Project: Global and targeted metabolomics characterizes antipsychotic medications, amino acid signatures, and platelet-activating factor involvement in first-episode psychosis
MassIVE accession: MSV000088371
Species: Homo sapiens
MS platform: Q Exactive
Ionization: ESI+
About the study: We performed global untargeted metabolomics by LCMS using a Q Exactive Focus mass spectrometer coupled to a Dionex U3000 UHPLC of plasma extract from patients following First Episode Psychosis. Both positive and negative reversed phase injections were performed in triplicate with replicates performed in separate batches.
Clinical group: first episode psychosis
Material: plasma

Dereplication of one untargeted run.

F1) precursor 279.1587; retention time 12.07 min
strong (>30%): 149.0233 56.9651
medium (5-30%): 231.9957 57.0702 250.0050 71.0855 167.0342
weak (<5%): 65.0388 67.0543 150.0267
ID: Ion formula C16H23O4+; adduct and structure open. Likely class: Benzene and substituted derivatives. Confidence 1.00.
Ranked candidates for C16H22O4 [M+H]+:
Diisobutyl phthalate, CC(C)COC(=O)c1ccccc1C(=O)OCC(C)C 14%
Octyl hydrogen phthalate, CCCCCCCCOC(=O)c1ccccc1C(=O)O 9%
MEHP, CCCCC(CC)COC(=O)c1ccccc1C(=O)O 8%
di-sec-butyl phthalate, CCC(C)OC(=O)c1ccccc1C(=O)OC(C)CC 4%
other 65%
Annotated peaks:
m/z 57.0702 C4H9+
m/z 71.0855 C5H11+
m/z 149.0233 C8H5O3+
m/z 167.0342 C8H7O4+

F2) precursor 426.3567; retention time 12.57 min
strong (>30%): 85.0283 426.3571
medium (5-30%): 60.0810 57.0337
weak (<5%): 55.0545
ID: Ion formula C25H48NO4+; adduct and structure open. Likely class: Fatty Acyls. Confidence 1.00.
Annotated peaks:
m/z 55.0545 C4H7+
m/z 57.0337 C3H5O+
m/z 60.0810 C3H10N+
m/z 85.0283 C4H5O2+
m/z 426.3571 precursor

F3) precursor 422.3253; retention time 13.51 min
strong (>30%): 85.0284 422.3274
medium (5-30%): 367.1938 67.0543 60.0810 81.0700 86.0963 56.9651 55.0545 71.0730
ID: Ion formula C25H44NO4+; adduct and structure open. Likely class: Fatty Acyls. Confidence 1.00.
Annotated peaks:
m/z 55.0545 C4H7+
m/z 60.0810 C3H10N+
m/z 67.0543 C5H7+
m/z 81.0700 C6H9+
m/z 85.0284 C4H5O2+
m/z 86.0963 C5H12N+
m/z 422.3274 precursor

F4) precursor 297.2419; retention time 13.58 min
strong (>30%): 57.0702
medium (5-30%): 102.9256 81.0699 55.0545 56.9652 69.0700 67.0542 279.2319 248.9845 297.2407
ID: Ion formula C18H33O3+; adduct and structure open. Confidence 0.99.
Annotated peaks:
m/z 55.0545 C4H7+
m/z 57.0702 C4H9+
m/z 67.0542 C5H7+
m/z 69.0700 C5H9+
m/z 81.0699 C6H9+
m/z 279.2319 C18H31O2+ loss of H2O
m/z 297.2407 precursor

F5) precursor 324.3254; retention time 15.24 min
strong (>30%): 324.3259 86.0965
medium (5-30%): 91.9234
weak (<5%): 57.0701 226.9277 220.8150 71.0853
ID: Ion formula C21H42NO+; adduct and structure open. Confidence 0.98.
Ranked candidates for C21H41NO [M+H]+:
1-piperidin-1-ylhexadecan-1-one, CCCCCCCCCCCCCCCC(=O)N1CCCCC1 35%
other 65%
Annotated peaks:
m/z 57.0701 C4H9+
m/z 71.0853 C5H11+
m/z 86.0965 C5H12N+
m/z 324.3259 precursor

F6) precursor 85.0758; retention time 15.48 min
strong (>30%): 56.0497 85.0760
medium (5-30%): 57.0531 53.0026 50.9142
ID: Ion formula C4H9N2+; adduct and structure open. Confidence 0.99.
Annotated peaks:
m/z 56.0497 C3H6N+ loss of CH3N
m/z 85.0760 precursor
